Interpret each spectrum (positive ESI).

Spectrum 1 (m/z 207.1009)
	91.0534,28 C7H7+
	105.0689,10 C8H9+
	107.0479,11 C7H7O+
	117.0686,11 C9H9+
	119.0483,10 C8H7O+
	121.0643,63 C8H9O+
	122.0677,10
	129.0678,15 C10H9+
	131.0478,37 C9H7O+
	132.0545,13
	133.0659,10
	135.0424,21 C8H7O2+
	145.0629,11 C10H9O+
	146.0704,45
	147.0781,50 C10H11O+
	161.0952,100 C11H13O+
	162.0977,10
	174.0714,10
ID: Likely formula C12H14O3 ([M+H]+, ion C12H15O3+). Estimated probability 0.82. tR 5.1 min.
Possible structures for C12H14O3 [M+H]+ (probability): 0.09 4-(4-methoxyphenyl)-4-methyloxolan-2-one, COc1ccc(C2(C)COC(=O)C2)cc1; 0.05 COc1ccc(C2CC(=O)OC2C)cc1 (in silico); 0.04 4-(4-methoxyphenyl)pent-3-enoic acid, COc1ccc(C(C)=CCC(=O)O)cc1; 0.04 4-(3-methoxyphenyl)-4-methyloxolan-2-one, COc1cccc(C2(C)COC(=O)C2)c1; 0.03 5-(4-methoxyphenyl)-4-methyloxolan-2-one, COc1ccc(C2OC(=O)CC2C)cc1; 0.75 none of these

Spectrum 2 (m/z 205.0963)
	115.0531,17 C9H7+
	116.0564,4
	117.0567,13
	118.0640,92 C8H8N+ from *c1c[nH]c2ccccc12
	119.0686,4
	130.0635,28 C9H8N+ indolylmethyl (quinolinium)
	132.0799,28 C9H10N+ from *Cc1c[nH]c2ccccc12
	142.0637,27 C10H8N+
	143.0713,55
	144.0433,4
	144.0791,45 C10H10N+
	145.0825,5
	146.0591,100 C9H8NO+
	147.0630,11
	159.0901,16 C10H11N2+ tryptophan immonium
	160.0764,5
	170.0591,20 C11H8NO+
	188.0687,13 C11H10NO2+
ID: Putatively Tryptophan (C11H12N2O2, [M+H]+): NC(Cc1c[nH]c2ccccc12)C(=O)O A positional isomer or stereoisomer could give the same spectrum. tR 1.0 min.

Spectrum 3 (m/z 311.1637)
	121.0645,100 C8H9O+
	135.0435,31 C8H7O2+
	135.0789,28 C9H11O+
	147.0804,13 C10H11O+
	151.0353,10
	158.0712,42
	159.0788,12 C11H11O+
	173.0952,54 C12H13O+
	175.1125,22
	185.0956,21 C13H13O+
	249.0908,15 C17H13O2+
	250.0979,15
	251.1015,10
	263.1069,15 C18H15O2+
	264.1135,25
	265.1186,14 C18H17O2+
	278.1311,26
	293.1533,12 C20H21O2+
ID: Ion formula C20H23O3+; adduct and structure open. Estimated probability 0.99. tR 6.6 min.

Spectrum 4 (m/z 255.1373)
	91.0537,44 C7H7+
	107.0482,13 C7H7O+
	115.0535,29 C9H7+
	116.0595,7
	117.0686,17 C9H9+
	119.0848,9 C9H11+
	121.0635,100 C8H9O+
	122.0679,8
	131.0482,14 C9H7O+
	132.0559,36
	147.0791,60 C10H11O+
	165.0682,10 C13H9+
	197.0940,9 C14H13O+
	208.0873,7
	225.0900,85 C15H13O2+
	226.0941,13
	240.1133,53
	255.1373,14 precursor
ID: Ion formula C17H19O2+; adduct and structure open. Estimated probability 1.00. tR 5.6 min.

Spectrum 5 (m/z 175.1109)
	91.0542,16 C7H7+
	103.0526,17 C8H7+
	105.0682,17 C8H9+
	115.0528,15 C9H7+
	117.0690,40 C9H9+
	121.0634,40 C8H9O+
	128.0609,26
	129.0686,17 C10H9+
	131.0482,43 C9H7O+
	144.0547,11
	145.0638,100 C10H9O+
	146.0718,36
	147.0761,24
	158.0700,11
	159.0783,27 C11H11O+
	160.0877,72
	161.0899,16
	175.1105,36 precursor
ID: Ion formula C12H15O+; adduct and structure open. Estimated probability 0.99. tR 6.4 min.

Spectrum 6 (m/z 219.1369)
	105.0689,16 C8H9+
	121.0632,13 C8H9O+
	128.0595,10
	135.0795,10 C9H11O+
	143.0845,23 C11H11+
	145.0616,9
	146.0706,12
	158.0716,12
	159.0785,14 C11H11O+
	160.0884,30
	163.0739,11 C10H11O2+
	171.0780,34 C12H11O+
	172.0872,20
	175.1105,36 C12H15O+
	186.1025,100
	187.1058,19
	201.1274,27 C14H17O+
	219.1379,13 precursor
ID: Ion formula C14H19O2+; adduct and structure open. Estimated probability 1.00. tR 6.5 min.

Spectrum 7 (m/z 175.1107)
	91.0535,19 C7H7+
	103.0535,25 C8H7+
	115.0535,31 C9H7+
	117.0695,41 C9H9+
	121.0635,35 C8H9O+
	128.0585,18
	129.0695,29 C10H9+
	131.0483,40 C9H7O+
	143.0847,9 C11H11+
	145.0637,100 C10H9O+
	146.0712,49
	147.0791,15 C10H11O+
	155.0573,10
	158.0714,26
	159.0787,28 C11H11O+
	160.0865,72
	173.0990,9
	175.1105,25 precursor
ID: Ion formula C12H15O+; adduct and structure open. Estimated probability 0.99. tR 6.6 min.

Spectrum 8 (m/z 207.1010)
	91.0539,45 C7H7+
	103.0532,8 C8H7+
	105.0676,17 C8H9+
	107.0488,19 C7H7O+
	115.0527,40 C9H7+
	116.0586,9
	117.0696,16 C9H9+
	119.0849,10 C9H11+
	123.0800,33 C8H11O+
	128.0613,8
	131.0476,18 C9H7O+
	132.0559,46
	133.0604,10
	135.0432,37 C8H7O2+
	145.0631,14 C10H9O+
	147.0792,100 C10H11O+
	148.0833,13
	165.0891,44 C10H13O2+
ID: Ion formula C12H15O3+; adduct and structure open. Estimated probability 0.98. tR 6.4 min.

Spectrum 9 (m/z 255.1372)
	91.0534,39 C7H7+
	107.0488,10 C7H7O+
	115.0534,22 C9H7+
	116.0605,7
	117.0683,18 C9H9+
	119.0846,13 C9H11+
	121.0635,100 C8H9O+
	131.0471,11 C9H7O+
	132.0558,36
	147.0800,54 C10H11O+
	165.0689,9 C13H9+
	197.0943,9 C14H13O+
	208.0858,8
	225.0900,80 C15H13O2+
	226.0919,12
	240.1130,51
	241.1172,7
	255.1373,11 precursor
ID: Ion formula C17H19O2+; adduct and structure open. Estimated probability 1.00. tR 5.6 min.

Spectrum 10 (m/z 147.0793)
	78.0459,9
	91.0539,62 C7H7+
	92.0565,9
	102.0430,7
	103.0532,37 C8H7+
	104.0612,55
	107.0466,13 C7H7O+
	108.0579,8
	115.0530,100 C9H7+
	116.0586,26
	117.0670,12
	119.0855,5 C9H11+
	121.0642,10 C8H9O+
	128.0586,7
	131.0483,73 C9H7O+
	132.0551,34
	133.0606,6
	147.0798,16 precursor
ID: Ion formula C10H11O+; adduct and structure open. Estimated probability 1.00. tR 4.4 min.

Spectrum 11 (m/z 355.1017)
	135.0426,14 C8H7O2+
	145.0281,11 C9H5O2+
	163.0378,100 C9H7O3+
	164.0412,12
ID: [M+H]+, C16H18O9, O=C(C=Cc1ccc(O)c(O)c1)OC1CC(O)(C(=O)O)CC(O)C1O, Chlorogenic Acid [level 2] Could also be Cryptochlorogenic acid (O=C(C=Cc1ccc(O)c(O)c1)OC1C(O)CC(O)(C(=O)O)CC1O). tR 2.2 min.

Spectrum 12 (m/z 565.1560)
	271.0601,6 C15H11O5+
	283.0584,52 C16H11O5+
	284.0603,7
	313.0704,100 C17H13O6+
	314.0753,13
	337.0694,51 C19H13O6+
	338.0707,10
	349.0717,11 C13H17O11+
	361.0695,7
	367.0814,28
	379.0790,28
	380.0825,10
	397.0914,44
	398.0943,9
	415.1028,38
	416.1076,7
	433.1155,27
	434.1253,6
ID: Likely formula C26H28O14 ([M+H]+, ion C26H29O14+). Estimated probability 0.94. tR 3.7 min.
Possible structures for C26H28O14 [M+H]+ (probability): 0.34 O=c1cc(-c2ccc(O)cc2)oc2c(C3OC(CO)C(O)C(O)C3OC3OCC(O)C(O)C3O)c(O)cc(O)c12; 0.13 Isovitexin 2''-O-arabinoside, O=c1cc(-c2ccc(O)cc2)oc2cc(O)c(C3OC(CO)C(O)C(O)C3OC3OCC(O)C(O)C3O)c(O)c12; 0.53 none of these

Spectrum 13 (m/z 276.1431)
	86.0968,11 C5H12N+
	87.0318,14
	88.0380,9 C3H6NO2+
	112.0372,15 C5H6NO2+
	114.0528,7 C5H8NO2+
	128.1048,13 C7H14NO+
	132.1009,7 C6H14NO2+
	138.0563,10
	140.1054,9 C8H14NO+
	143.0574,15
	161.0675,14
	168.1021,9 C9H14NO2+
	212.1267,43 C11H18NO3+
	214.1403,7 C11H20NO3+
	230.1372,100 C11H20NO4+
	231.1398,10
	258.1334,22 C12H20NO5+
	276.1412,12 precursor
ID: Ion formula C12H22NO6+; adduct and structure open. Estimated probability 1.00. tR 0.4 min.

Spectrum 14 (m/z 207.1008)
	91.0534,58 C7H7+
	104.0600,10
	105.0688,8 C8H9+
	107.0484,26 C7H7O+
	108.0556,11
	115.0536,54 C9H7+
	116.0605,13
	117.0694,26 C9H9+
	119.0847,14 C9H11+
	123.0795,24 C8H11O+
	128.0613,7
	131.0479,28 C9H7O+
	132.0557,58
	133.0625,8 C9H9O+
	145.0670,5
	147.0793,100 C10H11O+
	148.0836,11
	165.0905,41 C10H13O2+
ID: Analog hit: erythro anethole glycol | COc1ccc(C(O)C(C)O)cc1 | [M+H-H2O]+ | delta +42.0106 | +C2H2O. That gives C12H15O3+. Probably an acetyl group added; the site is not known. The formula is firmer than the structure. tR 4.5 min.

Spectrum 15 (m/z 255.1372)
	91.0536,48 C7H7+
	107.0480,11 C7H7O+
	115.0538,27 C9H7+
	116.0609,9
	117.0685,17 C9H9+
	119.0845,10 C9H11+
	121.0637,100 C8H9O+
	131.0477,13 C9H7O+
	132.0557,40
	147.0795,58 C10H11O+
	165.0689,9 C13H9+
	197.0950,13 C14H13O+
	208.0875,7
	225.0904,80 C15H13O2+
	226.0929,12
	240.1139,50
	241.1166,8
	255.1375,14 precursor
ID: Ion formula C17H19O2+; adduct and structure open. Estimated probability 1.00. tR 5.0 min.

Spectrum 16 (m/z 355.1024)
	135.0423,16 C8H7O2+
	145.0285,19 C9H5O2+
	163.0376,100 C9H7O3+
	164.0421,9
ID: Neutral formula C16H18O9 ([M+H]+); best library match Chlorogenic Acid, SMILES O=C(C=Cc1ccc(O)c(O)c1)OC1CC(O)(C(=O)O)CC(O)C1O. Could also be Cryptochlorogenic acid (O=C(C=Cc1ccc(O)c(O)c1)OC1C(O)CC(O)(C(=O)O)CC1O). tR 4.5 min.

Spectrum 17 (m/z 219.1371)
	105.0689,8 C8H9+
	121.0632,10 C8H9O+
	135.0811,10 C9H11O+
	143.0850,31 C11H11+
	145.0634,20 C10H9O+
	147.0767,7
	158.0720,9
	159.0797,7 C11H11O+
	160.0871,33
	163.0742,8 C10H11O2+
	169.0991,8 C13H13+
	171.0790,32 C12H11O+
	172.0858,16
	175.1110,38 C12H15O+
	186.1036,100
	187.1059,7
	201.1266,29 C14H17O+
	219.1377,8 precursor
ID: Ion formula C14H19O2+; adduct and structure open. Estimated probability 1.00. tR 6.4 min.

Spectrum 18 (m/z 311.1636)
	105.0685,13 C8H9+
	121.0636,77 C8H9O+
	133.0636,32 C9H9O+
	135.0793,100 C9H11O+
	147.0797,17 C10H11O+
	151.0739,14 C9H11O2+
	159.0795,22 C11H11O+
	161.0949,16 C11H13O+
	175.1105,26 C12H15O+
	249.0905,16 C17H13O2+
	250.0971,13
	252.1134,15
	263.1061,17 C18H15O2+
	264.1135,42
	265.1207,16 C18H17O2+
	267.1377,10 C18H19O2+
	278.1288,41
	293.1521,19 C20H21O2+
ID: Ion formula C20H23O3+; adduct and structure open. Estimated probability 0.99. tR 5.6 min.

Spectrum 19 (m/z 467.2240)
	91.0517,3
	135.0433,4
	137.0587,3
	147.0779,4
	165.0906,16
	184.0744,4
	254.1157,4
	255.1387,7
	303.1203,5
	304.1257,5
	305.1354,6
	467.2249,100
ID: Not annotated. tR 6.3 min.

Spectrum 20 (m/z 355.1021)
	135.0434,13 C8H7O2+
	145.0277,14 C9H5O2+
	163.0376,100 C9H7O3+
	164.0425,9
ID: [M+H]+ of Chlorogenic Acid (C16H18O9); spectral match. O=C(C=Cc1ccc(O)c(O)c1)OC1CC(O)(C(=O)O)CC(O)C1O Ambiguous: Cryptochlorogenic acid (O=C(C=Cc1ccc(O)c(O)c1)OC1C(O)CC(O)(C(=O)O)CC1O) fits too. tR 2.2 min.

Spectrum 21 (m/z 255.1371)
	91.0536,47 C7H7+
	107.0497,9 C7H7O+
	115.0531,31 C9H7+
	116.0601,11
	117.0682,23 C9H9+
	119.0849,13 C9H11+
	121.0633,100 C8H9O+
	132.0557,43
	135.0435,15 C8H7O2+
	147.0790,50 C10H11O+
	165.0690,12 C13H9+
	182.0734,9
	197.0939,10 C14H13O+
	208.0866,9
	225.0901,84 C15H13O2+
	226.0922,13
	240.1140,48
	241.1176,11
ID: Ion formula C17H19O2+; adduct and structure open. Estimated probability 1.00. tR 4.9 min.

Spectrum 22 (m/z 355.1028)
	117.0316,4 C8H5O+
	135.0435,18 C8H7O2+
	145.0260,15 C9H5O2+
	147.0812,6
	163.0380,100 C9H7O3+
	164.0400,8
	165.0908,8
ID: Putatively Chlorogenic Acid (C16H18O9, [M+H]+): O=C(C=Cc1ccc(O)c(O)c1)OC1CC(O)(C(=O)O)CC(O)C1O The isomer Cryptochlorogenic acid (O=C(C=Cc1ccc(O)c(O)c1)OC1C(O)CC(O)(C(=O)O)CC1O) fits about as well. tR 4.4 min.

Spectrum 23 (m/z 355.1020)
	135.0433,20 C8H7O2+
	145.0277,12 C9H5O2+
	163.0380,100 C9H7O3+
	164.0414,8
ID: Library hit: Chlorogenic Acid; C16H18O9; [M+H]+; O=C(C=Cc1ccc(O)c(O)c1)OC1CC(O)(C(=O)O)CC(O)C1O. Ambiguous: Cryptochlorogenic acid (O=C(C=Cc1ccc(O)c(O)c1)OC1C(O)CC(O)(C(=O)O)CC1O) fits too. tR 1.0 min.

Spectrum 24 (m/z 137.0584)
	66.0461,11
	77.0391,8 C6H5+
	94.0404,100
	95.0440,8
	105.0441,14
	108.0554,5
	109.0640,30 C7H9O+
ID: Ion formula C8H9O2+; adduct and structure open. Estimated probability 1.00. tR 4.1 min.

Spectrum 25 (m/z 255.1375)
	91.0545,30 C7H7+
	107.0486,17 C7H7O+
	115.0534,27 C9H7+
	117.0675,16 C9H9+
	119.0859,8 C9H11+
	121.0641,100 C8H9O+
	122.0683,10
	131.0469,15 C9H7O+
	132.0554,35
	147.0799,44 C10H11O+
	165.9769,56
	194.0083,82
	197.0952,12 C14H13O+
	208.0847,9
	225.0901,74 C15H13O2+
	226.0926,11
	240.1138,56
	255.1368,10 precursor
ID: Ion formula C17H19O2+; adduct and structure open. Estimated probability 1.00. tR 5.0 min.

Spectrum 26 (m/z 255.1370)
	91.0537,23 C7H7+
	107.0481,15 C7H7O+
	115.0529,36 C9H7+
	116.0583,8
	117.0676,19 C9H9+
	121.0638,100 C8H9O+
	122.0699,11
	131.0495,16 C9H7O+
	132.0564,27
	147.0793,51 C10H11O+
	165.0682,10 C13H9+
	197.0948,10 C14H13O+
	208.0854,10
	225.0907,68 C15H13O2+
	226.0935,13
	240.1139,37
	241.1160,8
	255.1373,13 precursor
ID: Ion formula C17H19O2+; adduct and structure open. Estimated probability 1.00. tR 6.2 min.

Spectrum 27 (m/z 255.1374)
	91.0535,38 C7H7+
	104.0612,8
	107.0492,9 C7H7O+
	115.0537,33 C9H7+
	116.0609,9
	117.0674,18 C9H9+
	119.0856,8 C9H11+
	121.0633,100 C8H9O+
	131.0474,15 C9H7O+
	132.0553,39
	147.0796,55 C10H11O+
	165.0693,10 C13H9+
	197.0928,9 C14H13O+
	225.0903,79 C15H13O2+
	226.0928,12
	240.1135,62
	241.1146,8
	255.1371,12 precursor
ID: Ion formula C17H19O2+; adduct and structure open. Estimated probability 1.00. tR 5.6 min.

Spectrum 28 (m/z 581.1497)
	287.0586,6 C8H15O11+
	299.0544,63 C16H11O6+
	300.0565,16
	311.0522,9 C17H11O6+
	329.0650,100 C17H13O7+
	330.0665,24
	339.0839,11 C19H15O6+
	353.0641,54 C19H13O7+
	354.0681,17
	365.0619,10
	377.0696,7
	383.0755,22
	395.0759,35 C14H19O13+
	413.0869,32
	414.0899,14
	431.0983,26
	432.1017,5
	449.1087,15 C21H21O11+
ID: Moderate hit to 2''-O-beta-D-Xylopyranosylorientin, O=c1cc(-c2ccc(O)c(O)c2)oc2c(C3OC(CO)C(O)C(O)C3OC3OCC(O)C(O)C3O)c(O)cc(O)c12; C26H28O15 as [M+H]+. The formula is firmer than the structure. tR 3.5 min.

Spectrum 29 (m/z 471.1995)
	147.0793,8 C10H11O+
	165.0903,11 C10H13O2+
	247.0928,100
	248.0967,16
	263.0573,8
	281.0700,7
ID: Ion formula C24H32NaO8+; adduct and structure open. Estimated probability 0.97. tR 4.5 min.

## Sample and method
Source given for the study: food metagenome
Instrument: maXis
Sample: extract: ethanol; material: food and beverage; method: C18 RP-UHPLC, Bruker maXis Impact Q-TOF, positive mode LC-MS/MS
Dataset: Global Foodomics dataset 3500
Tags: food
